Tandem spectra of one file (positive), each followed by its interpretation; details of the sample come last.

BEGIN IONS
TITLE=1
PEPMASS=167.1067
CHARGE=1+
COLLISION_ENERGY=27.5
139.1116 133 C9H15O+ (CO lost)
123.1169 129 C9H15+ (CO2 lost)
123.0441 136 C7H7O2+ (C3H8 lost)
121.1013 999 C9H13+ (CH2O2 lost)
121.0165 120
105.0701 130 C8H9+ (C2H6O2 lost)
95.0860 158 C7H11+ (C3H4O2 lost)
93.0703 400 C7H9+ (C3H6O2 lost)
81.0705 327 C6H9+ (C4H6O2 lost)
79.0548 241 C6H7+ (C4H8O2 lost)
END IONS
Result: Ion C10H15O2+, likely [M+H]+ of C10H14O2; structure open. Confidence 0.93.
Candidates for C10H14O2 [M+H]+, with the chance of each: 7% Nepetalactone, CC1=COC(=O)C2C(C)CCC12; 7% 3-propan-2-ylidene-5-prop-1-en-2-yloxolan-2-one, C=C(C)C1CC(=C(C)C)C(=O)O1; 4% Mintlactone, CC1=C2CCC(C)CC2OC1=O; 4% 2,4-dimethyl-3-(2-methylprop-1-enyl)-2H-furan-5-one, CC(C)=CC1=C(C)C(=O)OC1C; 78% something else

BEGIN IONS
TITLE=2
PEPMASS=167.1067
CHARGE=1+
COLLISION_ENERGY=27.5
167.1065 145 C10H15O2+ (precursor)
149.0960 137 C10H13O+ (H2O lost)
121.1013 999 C9H13+ (CH2O2 lost)
107.0858 158 C8H11+ (C2H4O2 lost)
105.0702 152 C8H9+ (C2H6O2 lost)
95.0860 133 C7H11+ (C3H4O2 lost)
93.0704 546 C7H9+ (C3H6O2 lost)
91.0547 105 C7H7+ (C3H8O2 lost)
81.0705 312 C6H9+ (C4H6O2 lost)
79.0549 273 C6H7+ (C4H8O2 lost)
END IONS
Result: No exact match. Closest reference: FA 9:2 ([M+H]+ 155.1067), shifted by +12.0000 (+C). That gives C10H14O2 ([M+H]+). The link is tentative.

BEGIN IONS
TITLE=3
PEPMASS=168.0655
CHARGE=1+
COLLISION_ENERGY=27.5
168.0653 497 C8H10NO3+ (precursor)
156.0330 222
133.0283 216 C8H5O2+ (H2O + NH3 lost)
123.0441 620 C7H7O2+ (CH3NO lost)
122.0601 999 C7H8NO+ (CH2O2 lost)
105.0338 936 C7H5O+ (CH5NO2 lost)
95.0496 233 C6H7O+ (C2H3NO2 lost)
94.0656 319 C6H8N+ (C2H2O3 lost)
82.9483 210
79.0548 310 C6H7+ (C2H3NO3 lost)
END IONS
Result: Ion formula C8H10NO3+; adduct and structure open. Confidence 1.00.

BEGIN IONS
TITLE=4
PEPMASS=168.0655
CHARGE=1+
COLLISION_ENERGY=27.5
168.0653 32 C8H10NO3+ (precursor)
151.0389 252 C8H7O3+ (NH3 lost)
123.0442 999 C7H7O2+ (CH3NO lost)
95.0496 78 C6H7O+ (C2H3NO2 lost)
67.0550 44 C5H7+ (C3H3NO3 lost)
END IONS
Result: Ion formula C8H10NO3+; adduct and structure open. Class: Carboxylic acids and derivatives. Confidence 1.00.

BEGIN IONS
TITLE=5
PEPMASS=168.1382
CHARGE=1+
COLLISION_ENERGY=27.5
168.1381 662 C10H18NO+ (precursor)
151.1115 149 C10H15O+ (NH3 lost)
109.0650 117 C7H9O+ (C3H9N lost)
105.0702 79 C8H9+ (C2H9NO lost)
91.0547 511 C7H7+ (C3H11NO lost)
81.0704 529 C6H9+ (C4H9NO lost)
79.0548 141 C6H7+ (C4H11NO lost)
70.0658 999 C4H8N+ (C6H10O lost)
67.0549 186 C5H7+ (C5H11NO lost)
55.0550 81 C4H7+ (C6H11NO lost)
END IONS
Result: Ion formula C10H18NO+; adduct and structure open. Confidence 1.00.

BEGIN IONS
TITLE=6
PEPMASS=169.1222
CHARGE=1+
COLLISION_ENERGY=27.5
123.1169 280 C9H15+ (CH2O2 lost)
109.1014 366 C8H13+ (C2H4O2 lost)
95.0496 306 C6H7O+ (C4H10O lost)
86.0969 189
85.0653 351 C5H9O+ (C5H8O lost)
81.0705 999 C6H9+ (C4H8O2 lost)
69.0706 213 C5H9+ (C5H8O2 lost)
69.0342 142 C4H5O+ (C6H12O lost)
67.0549 687 C5H7+ (C5H10O2 lost)
57.0707 142 C4H9+ (C6H8O2 lost)
END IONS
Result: The ion is best explained as C10H17O2+.

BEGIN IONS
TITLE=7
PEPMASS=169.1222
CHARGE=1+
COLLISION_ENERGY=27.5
151.0389 199
125.0597 265 C7H9O2+ (C3H8 lost)
111.0443 999 C6H7O2+ (C4H10 lost)
110.0365 133
93.0339 313
83.0497 117 C5H7O+ (C5H10O lost)
81.0704 261 C6H9+ (C4H8O2 lost)
71.0498 117 C4H7O+ (C6H10O lost)
65.0393 777 C5H5+ (C5H12O2 lost)
55.0550 471 C4H7+ (C6H10O2 lost)
END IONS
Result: Ion formula C10H17O2+; adduct and structure open. Confidence 1.00.

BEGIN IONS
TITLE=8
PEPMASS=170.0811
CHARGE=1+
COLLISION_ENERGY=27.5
170.0810 128 C8H12NO3+ (precursor)
152.0704 999 C8H10NO2+ (H2O lost)
134.0599 700 C8H8NO+ (2 H2O lost)
124.0868 32
124.0757 65 C7H10NO+ (CH2O2 lost)
97.0288 31
END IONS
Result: Putatively pyridoxine (C8H11NO3, [M+H]+): OCc1cnc(C)c(O)c1CO Regioisomers cannot be ruled out by MS2.

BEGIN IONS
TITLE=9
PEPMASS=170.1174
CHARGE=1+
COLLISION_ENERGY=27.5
128.1070 194 C7H14NO+ (C2H2O lost)
86.0969 999 C5H12N+ (C4H4O2 lost)
END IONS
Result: Ion formula C9H16NO2+; adduct and structure open. Confidence 0.99.

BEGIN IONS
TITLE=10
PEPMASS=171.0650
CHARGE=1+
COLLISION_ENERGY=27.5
171.0651 43 C8H11O4+ (precursor)
139.0387 934 C7H7O3+ (CH4O lost)
121.0396 111
111.0442 999 C6H7O2+ (C2H4O2 lost)
93.0339 121 C6H5O+ (C2H6O3 lost)
83.0497 117 C5H7O+ (C3H4O3 lost)
81.0341 54 C5H5O+ (C3H6O3 lost)
68.9978 109 C3HO2+ (C5H10O2 lost)
65.0393 336 C5H5+ (C3H6O4 lost)
55.0550 40 C4H7+ (C4H4O4 lost)
END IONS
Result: Ion C8H11O4+, likely [M+H]+ of C8H10O4; structure open. Confidence 0.91.

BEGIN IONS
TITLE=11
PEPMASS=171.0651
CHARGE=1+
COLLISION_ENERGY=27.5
139.0388 999 C7H7O3+ (CH4O lost)
121.0397 115
111.0443 910 C6H7O2+ (C2H4O2 lost)
93.0339 74 C6H5O+ (C2H6O3 lost)
89.0714 51
83.0498 120 C5H7O+ (C3H4O3 lost)
72.0451 72
68.9979 91
65.0394 296 C5H5+ (C3H6O4 lost)
55.0551 50
END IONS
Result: Level 3: related to the [M+H]+ ion of 2,6-Dimethoxy-4-methylphenol, COc1cc(C)cc(OC)c1O, with +O -CH2 (+1.9793 Da). Likely C8H10O4, observed as [M+H]+. The scaffold is a hypothesis.

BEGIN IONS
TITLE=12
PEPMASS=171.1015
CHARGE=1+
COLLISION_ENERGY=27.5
171.1014 280 C9H15O3+ (precursor)
153.0908 557 C9H13O2+ (H2O lost)
135.0803 107 C9H11O+ (2 H2O lost)
125.0961 130 C8H13O+ (CH2O2 lost)
111.0442 354 C6H7O2+ (C3H8O lost)
109.1014 185 C8H13+ (CH2O3 lost)
107.0858 999 C8H11+ (CH2O2 + H2O lost)
81.0704 460 C6H9+ (C3H6O3 lost)
79.0548 483 C6H7+ (C3H8O3 lost)
67.0549 710 C5H7+ (C4H8O3 lost)
END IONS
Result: Ion C9H15O3+, likely [M+H]+ of C9H14O3; structure open. Confidence 0.98.

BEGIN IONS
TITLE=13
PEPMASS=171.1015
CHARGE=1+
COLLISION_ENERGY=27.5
171.1014 280 C9H15O3+ (precursor)
153.0908 557 C9H13O2+ (H2O lost)
135.0803 107 C9H11O+ (2 H2O lost)
125.0961 130 C8H13O+ (CH2O2 lost)
111.0442 354 C6H7O2+ (C3H8O lost)
109.1014 185 C8H13+ (CH2O3 lost)
107.0858 999 C8H11+ (CH2O2 + H2O lost)
81.0704 460 C6H9+ (C3H6O3 lost)
79.0548 483 C6H7+ (C3H8O3 lost)
67.0549 710 C5H7+ (C4H8O3 lost)
END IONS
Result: Ion C9H15O3+, likely [M+H]+ of C9H14O3; structure open. Confidence 0.98.

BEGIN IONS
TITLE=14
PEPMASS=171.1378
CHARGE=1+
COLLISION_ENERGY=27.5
153.1272 429 C10H17O+ (H2O lost)
141.1272 485 C9H17O+ (CH2O lost)
135.1167 579 C10H15+ (2 H2O lost)
123.1170 289 C9H15+ (CH4O2 lost)
107.0858 457 C8H11+ (C2H8O2 lost)
93.0703 550 C7H9+ (C3H10O2 lost)
81.0705 999 C6H9+ (C4H10O2 lost)
79.0548 269 C6H7+ (C4H12O2 lost)
72.0451 304
71.0498 723 C4H7O+ (C6H12O lost)
END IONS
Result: Ion C10H19O2+, likely [M+H]+ of C10H18O2; structure open. Confidence 0.98.

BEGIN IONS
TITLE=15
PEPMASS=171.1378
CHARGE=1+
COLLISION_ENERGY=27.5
153.1272 429 C10H17O+ (H2O lost)
141.1272 485 C9H17O+ (CH2O lost)
135.1167 579 C10H15+ (2 H2O lost)
123.1170 289 C9H15+ (CH4O2 lost)
107.0858 457 C8H11+ (C2H8O2 lost)
93.0703 550 C7H9+ (C3H10O2 lost)
81.0705 999 C6H9+ (C4H10O2 lost)
79.0548 269 C6H7+ (C4H12O2 lost)
72.0451 304
71.0498 723 C4H7O+ (C6H12O lost)
END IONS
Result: Ion C10H19O2+, likely [M+H]+ of C10H18O2; structure open. Confidence 0.98.

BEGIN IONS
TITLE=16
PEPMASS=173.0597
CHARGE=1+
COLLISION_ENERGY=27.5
173.0596 413 C11H9O2+ (precursor)
155.0600 304
145.0647 537 C10H9O+ (CO lost)
130.0413 61
127.0543 60 C10H7+ (CH2O2 lost)
117.0700 503 C9H9+ (C2O2 lost)
115.0544 999 C9H7+ (C2H2O2 lost)
111.0443 57
102.0468 91
91.0547 108 C7H7+ (C4H2O2 lost)
END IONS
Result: Ion formula C11H9O2+; adduct and structure open. Confidence 1.00.

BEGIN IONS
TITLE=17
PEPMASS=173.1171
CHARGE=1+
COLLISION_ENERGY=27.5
155.0701 293
131.0855 170
129.0547 192 C6H9O3+ (C3H8 lost)
111.0443 461 C6H7O2+ (C3H10O lost)
109.1014 698 C8H13+ (CH2O2 + H2O lost)
101.0601 313 C5H9O2+ (C4H8O lost)
83.0497 445 C5H7O+ (C4H10O2 lost)
72.9378 168
67.0549 999 C5H7+ (C4H10O3 lost)
55.0550 509 C4H7+ (C5H10O3 lost)
END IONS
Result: Ion C9H17O3+, likely [M+H]+ of C9H16O3; structure open. Confidence 0.96.

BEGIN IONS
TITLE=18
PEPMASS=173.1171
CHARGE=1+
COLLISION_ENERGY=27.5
173.1172 265 C9H17O3+ (precursor)
131.0855 170
117.0910 262 C6H13O2+ (C3H4O lost)
111.0442 90 C6H7O2+ (C3H10O lost)
99.0808 509 C6H11O+ (C3H6O2 lost)
89.0602 147 C4H9O2+ (C5H8O lost)
83.0497 121 C5H7O+ (C4H10O2 lost)
71.0862 999 C5H11+ (C4H6O3 lost)
57.0343 584 C3H5O+ (C6H12O2 lost)
55.0550 145 C4H7+ (C5H10O3 lost)
END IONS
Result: Ion formula C9H17O3+; adduct and structure open. Confidence 1.00.

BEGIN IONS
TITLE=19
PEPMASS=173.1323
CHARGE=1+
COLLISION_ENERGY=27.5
173.1323 758 C13H17+ (precursor)
145.1010 174 C11H13+ (C2H4 lost)
131.0854 999 C10H11+ (C3H6 lost)
129.0698 49 C10H9+ (C3H8 lost)
117.0700 143 C9H9+ (C4H8 lost)
111.0441 46
105.0701 107 C8H9+ (C5H8 lost)
91.0546 166 C7H7+ (C6H10 lost)
79.0547 43 C6H7+ (C7H10 lost)
55.0550 48 C4H7+ (C9H10 lost)
END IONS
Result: Ion formula C13H17+; adduct and structure open. Confidence 1.00.

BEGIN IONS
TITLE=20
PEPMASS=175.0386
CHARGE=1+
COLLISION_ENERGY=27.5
175.0387 999 C10H7O3+ (precursor)
147.0439 839 C9H7O2+ (CO lost)
119.0855 35
119.0493 287 C8H7O+ (C2O2 lost)
98.9845 403
91.0547 926 C7H7+ (C3O3 lost)
70.0659 51
65.0393 87
END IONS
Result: Ion formula C10H7O3+; adduct and structure open. Confidence 1.00.

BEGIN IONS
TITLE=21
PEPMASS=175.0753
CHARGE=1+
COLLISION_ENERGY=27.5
175.0752 999 C11H11O2+ (precursor)
160.0518 874 C10H8O2+•
144.0569 142 C10H8O+•
143.0491 101 C10H7O+ (CH4O lost)
133.1011 267
132.0569 102 C9H8O+•
119.0857 109 C9H11+ (C2O2 lost)
117.0700 128 C9H9+ (C2H2O2 lost)
115.0544 535 C9H7+ (C2H4O2 lost)
98.9845 64
END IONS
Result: Ion formula C11H11O2+; adduct and structure open. Confidence 1.00.
Candidates, with the chance of each: 27% Dehydrozingerone, COc1cc(C=CC(C)=O)ccc1O as [M+H-H2O]+; 6% 8-Methoxynaphthalene-1-ol, COc1cccc2cccc(O)c12 as [M+H]+; 67% something else

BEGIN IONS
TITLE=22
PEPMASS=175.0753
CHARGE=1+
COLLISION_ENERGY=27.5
175.0751 999 C11H11O2+ (precursor)
160.0517 798 C10H8O2+•
144.0568 129 C10H8O+•
143.0490 92 C10H7O+ (CH4O lost)
133.1011 124
132.0569 94 C9H8O+•
119.0856 148 C9H11+ (C2O2 lost)
117.0700 111 C9H9+ (C2H2O2 lost)
115.0544 485 C9H7+ (C2H4O2 lost)
98.9845 154
END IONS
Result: Ion formula C11H11O2+; adduct and structure open. Confidence 1.00.

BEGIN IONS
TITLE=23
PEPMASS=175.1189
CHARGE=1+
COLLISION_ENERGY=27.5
175.1189 167 C6H15N4O2+ (precursor)
158.0924 66 C6H12N3O2+ (NH3 lost)
130.0975 130 C5H12N3O+ (CH3NO lost)
119.0192 34
116.0708 241 C5H10NO2+ (*CCCC(N)C(=O)O)
112.0871 38 C5H10N3+ (CH5NO2 lost)
98.9847 34
72.0815 46 C4H10N+ (C2H5N3O2 lost)
70.0658 999 C4H8N+ (C2H7N3O2 lost)
60.0564 353
END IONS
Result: Arginine, C6H14N4O2, [M+H]+, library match (level 2). SMILES N=C(N)NCCCC(N)C(=O)O Regioisomers cannot be ruled out by MS2.

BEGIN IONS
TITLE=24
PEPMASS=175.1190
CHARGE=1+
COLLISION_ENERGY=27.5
175.1188 239 C6H15N4O2+ (precursor)
158.0922 84 C6H12N3O2+ (NH3 lost)
132.0209 80
130.0974 119 C5H12N3O+ (CH3NO lost)
130.0862 56
116.0707 289 C5H10NO2+ (*CCCC(N)C(=O)O)
84.0813 175
72.0815 58 C4H10N+ (C2H5N3O2 lost)
70.0658 999 C4H8N+ (C2H7N3O2 lost)
60.0564 380
END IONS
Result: Arginine, C6H14N4O2, [M+H]+, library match (level 2). SMILES N=C(N)NCCCC(N)C(=O)O Stereochemistry is not determined. (Organic acids and derivatives / Carboxylic acids and derivatives).

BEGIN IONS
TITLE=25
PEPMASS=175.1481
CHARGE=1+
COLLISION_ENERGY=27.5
175.1481 956 C13H19+ (precursor)
147.1168 216 C11H15+ (C2H4 lost)
133.1012 592 C10H13+ (C3H6 lost)
131.0856 129 C10H11+ (C3H8 lost)
119.0857 999 C9H11+ (C4H8 lost)
105.0702 571 C8H9+ (C5H10 lost)
91.0547 191 C7H7+ (C6H12 lost)
81.0705 191 C6H9+ (C7H10 lost)
69.0706 181 C5H9+ (C8H10 lost)
55.0551 134 C4H7+ (C9H12 lost)
END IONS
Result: Ion formula C13H19+; adduct and structure open. Confidence 1.00.
Candidates for C13H20O [M+H-H2O]+, with the chance of each: 12% 2,5,5-trimethyl-1,3,6,7-tetrahydronaphthalen-2-ol, CC1(O)CC=C2C(=CCCC2(C)C)C1; 3% CC1=CC2=CC(O)CC(C)(C)C2CC1 (in silico); 85% something else

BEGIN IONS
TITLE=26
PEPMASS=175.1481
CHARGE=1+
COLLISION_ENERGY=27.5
175.1480 940 C13H19+ (precursor)
160.0517 238
147.1167 144 C11H15+ (C2H4 lost)
133.1011 999 C10H13+ (C3H6 lost)
119.0856 855 C9H11+ (C4H8 lost)
105.0702 338 C8H9+ (C5H10 lost)
98.9846 319
91.0547 178 C7H7+ (C6H12 lost)
81.0704 153 C6H9+ (C7H10 lost)
69.0706 164 C5H9+ (C8H10 lost)
END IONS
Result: Ion formula C13H19+; adduct and structure open. Confidence 1.00.
Candidates for C13H20O [M+H-H2O]+, with the chance of each: 12% 2,5,5-trimethyl-1,3,6,7-tetrahydronaphthalen-2-ol, CC1(O)CC=C2C(=CCCC2(C)C)C1; 3% CC1=CC2=CC(O)CC(C)(C)C2CC1 (in silico); 85% something else

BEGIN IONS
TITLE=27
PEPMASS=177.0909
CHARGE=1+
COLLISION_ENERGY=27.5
177.0908 999 C11H13O2+ (precursor)
162.0675 133 C10H10O2+•
144.0567 20 C10H8O+•
134.0726 36 C9H10O+•
133.0649 23 C9H9O+ (C2H4O lost)
121.0651 19 C8H9O+ (C3H4O lost)
117.0701 113 C9H9+ (C2H4O2 lost)
116.0622 32 C9H8+•
115.0544 37 C9H7+ (C2H6O2 lost)
91.0547 40 C7H7+ (C4H6O2 lost)
END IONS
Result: Ion formula C11H13O2+; adduct and structure open. Confidence 1.00.

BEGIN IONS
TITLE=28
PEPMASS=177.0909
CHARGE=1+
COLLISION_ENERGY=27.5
177.0907 999 C11H13O2+ (precursor)
163.0263 38
162.0674 123 C10H10O2+•
149.0596 51 C9H9O2+ (C2H4 lost)
145.0282 87
117.0701 106 C9H9+ (C2H4O2 lost)
117.0337 69 C8H5O+ (C3H8O lost)
98.9845 53
91.0546 43 C7H7+ (C4H6O2 lost)
89.0390 41 C7H5+ (C4H8O2 lost)
END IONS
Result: Ion formula C11H13O2+; adduct and structure open. Confidence 1.00.

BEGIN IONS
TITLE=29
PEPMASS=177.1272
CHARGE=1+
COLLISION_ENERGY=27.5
177.1271 999 C12H17O+ (precursor)
159.1166 433 C12H15+ (H2O lost)
133.1011 323 C10H13+ (C2H4O lost)
131.0854 265 C10H11+ (C2H6O lost)
117.0700 236 C9H9+ (C3H8O lost)
93.0703 480 C7H9+ (C5H8O lost)
91.0546 334 C7H7+ (C5H10O lost)
81.0704 337 C6H9+ (C6H8O lost)
79.0548 323 C6H7+ (C6H10O lost)
67.0549 219 C5H7+ (C7H10O lost)
END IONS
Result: Ion formula C12H17O+; adduct and structure open. Confidence 1.00.

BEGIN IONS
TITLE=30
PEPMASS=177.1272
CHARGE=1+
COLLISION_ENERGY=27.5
177.1272 999 C12H17O+ (precursor)
159.1168 420 C12H15+ (H2O lost)
133.1011 321 C10H13+ (C2H4O lost)
131.0855 272 C10H11+ (C2H6O lost)
117.0701 222 C9H9+ (C3H8O lost)
93.0704 466 C7H9+ (C5H8O lost)
91.0547 358 C7H7+ (C5H10O lost)
81.0705 348 C6H9+ (C6H8O lost)
79.0548 342 C6H7+ (C6H10O lost)
67.0550 224 C5H7+ (C7H10O lost)
END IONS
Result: Ion formula C12H17O+; adduct and structure open. Confidence 1.00.

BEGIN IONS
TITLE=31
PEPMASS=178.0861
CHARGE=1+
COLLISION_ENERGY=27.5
178.0860 999 C10H12NO2+ (precursor)
163.0626 227 C9H9NO2+•
162.0548 379 C9H8NO2+ (CH4 lost)
148.0392 110 C8H6NO2+ (C2H6 lost)
147.0677 176 C9H9NO+•
146.0599 61 C9H8NO+ (CH4O lost)
137.0596 40 C8H9O2+ (C2H3N lost)
132.0443 323 C8H6NO+ (C2H6O lost)
118.0653 60 C8H8N+ (C2H4O2 lost)
94.0656 115 C6H8N+ (C4H4O2 lost)
END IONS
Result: Ion formula C10H12NO2+; adduct and structure open. Confidence 0.98.

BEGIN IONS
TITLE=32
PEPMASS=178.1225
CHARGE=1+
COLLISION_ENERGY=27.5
178.1224 999 C11H16NO+ (precursor)
134.0964 628 C9H12N+ (C2H4O lost)
119.0732 99 C8H9N+•
118.0654 96 C8H8N+ (C3H8O lost)
END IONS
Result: Ion C11H16NO+, likely [M+H]+ of C11H15NO; structure open. Confidence 0.93.

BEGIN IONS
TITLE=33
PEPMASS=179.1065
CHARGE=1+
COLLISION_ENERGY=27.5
179.1062 292 C11H15O2+ (precursor)
161.0959 199 C11H13O+ (H2O lost)
137.0958 154 C9H13O+ (C2H2O lost)
137.0595 999 C8H9O2+ (C3H6 lost)
133.1010 320 C10H13+ (CH2O2 lost)
109.0650 202 C7H9O+ (C4H6O lost)
105.0701 322 C8H9+ (C3H6O2 lost)
95.0859 138 C7H11+ (C4H4O2 lost)
91.0547 175 C7H7+ (C4H8O2 lost)
81.0704 410 C6H9+ (C5H6O2 lost)
END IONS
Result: Ion C11H15O2+, likely [M+H]+ of C11H14O2; structure open. Confidence 0.85.

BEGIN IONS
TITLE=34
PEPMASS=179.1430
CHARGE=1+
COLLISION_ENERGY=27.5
179.1428 999 C12H19O+ (precursor)
161.1324 903 C12H17+ (H2O lost)
133.1011 431 C10H13+ (C2H6O lost)
119.0857 545 C9H11+ (C3H8O lost)
105.0702 430 C8H9+ (C4H10O lost)
95.0859 741 C7H11+ (C5H8O lost)
93.0703 391 C7H9+ (C5H10O lost)
91.0547 349 C7H7+ (C5H12O lost)
81.0705 942 C6H9+ (C6H10O lost)
67.0550 410 C5H7+ (C7H12O lost)
END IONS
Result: Ion formula C12H19O+; adduct and structure open. Confidence 1.00.
Candidates for C12H18O [M+H]+, with the chance of each: 11% 2-(cyclohexen-1-yl)cyclohexan-1-one, O=C1CCCCC1C1=CCCCC1; 89% something else

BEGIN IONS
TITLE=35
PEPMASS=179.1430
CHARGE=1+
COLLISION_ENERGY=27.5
179.1428 932 C12H19O+ (precursor)
161.1324 897 C12H17+ (H2O lost)
135.1167 345 C10H15+ (C2H4O lost)
133.1011 342 C10H13+ (C2H6O lost)
119.0856 607 C9H11+ (C3H8O lost)
105.0702 408 C8H9+ (C4H10O lost)
95.0860 764 C7H11+ (C5H8O lost)
93.0703 382 C7H9+ (C5H10O lost)
81.0704 999 C6H9+ (C6H10O lost)
67.0550 430 C5H7+ (C7H12O lost)
END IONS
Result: Ion formula C12H19O+; adduct and structure open. Confidence 1.00.
Candidates for C12H18O [M+H]+, with the chance of each: 11% 2-(cyclohexen-1-yl)cyclohexan-1-one, O=C1CCCCC1C1=CCCCC1; 89% something else

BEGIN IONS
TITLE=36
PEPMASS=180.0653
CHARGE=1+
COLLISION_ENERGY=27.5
180.0653 91 C9H10NO3+ (precursor)
163.0387 999 C9H7O3+ (NH3 lost)
145.0283 188 C9H5O2+ (H2O + NH3 lost)
135.0439 296 C8H7O2+ (CH3NO lost)
134.9966 49
117.0336 142 C8H5O+ (CH5NO2 lost)
116.9860 68
107.0493 41 C7H7O+ (C2H3NO2 lost)
98.9757 59
89.0390 106 C7H5+ (C2H5NO3 lost)
END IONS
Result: Ion formula C9H10NO3+; adduct and structure open. Class: Cinnamic acids and derivatives. Confidence 1.00.

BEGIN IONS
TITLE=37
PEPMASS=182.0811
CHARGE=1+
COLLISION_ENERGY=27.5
182.0811 365 C9H12NO3+ (precursor)
164.0704 198 C9H10NO2+ (H2O lost)
150.0549 215 C8H8NO2+ (CH4O lost)
136.0756 243 C8H10NO+ (CH2O2 lost)
132.0444 999 C8H6NO+ (CH6O2 lost)
123.0442 105 C7H7O2+ (C2H5NO lost)
122.0602 175 C7H8NO+ (C2H4O2 lost)
104.0498 427 C7H6N+ (C2H6O3 lost)
95.0496 137 C6H7O+ (C3H5NO2 lost)
93.0704 96 C7H9+ (C2H3NO3 lost)
END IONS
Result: Ion C9H12NO3+, likely [M+H]+ of C9H11NO3; structure open. Confidence 0.84.

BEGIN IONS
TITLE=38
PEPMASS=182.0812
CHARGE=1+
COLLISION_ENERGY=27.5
164.0704 515 C9H10NO2+ (H2O lost)
136.0756 999 C8H10NO+ (CH2O2 lost)
132.0444 35
122.0602 168 C7H8NO+ (C2H4O2 lost)
95.0496 34 C6H7O+ (C3H5NO2 lost)
93.0703 36 C7H9+ (C2H3NO3 lost)
91.0547 50
END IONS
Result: Level 3: related to the [M+H-H2O]+ ion of 3,4-dihydroxyphenylglycol, OCC(O)c1ccc(O)c(O)c1, with +CH3N (+29.0265 Da). Ion formula C9H12NO3+. The scaffold is a hypothesis.

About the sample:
Organism listed for the study: Clematis chinensis
MS platform: Q Exactive
Dataset: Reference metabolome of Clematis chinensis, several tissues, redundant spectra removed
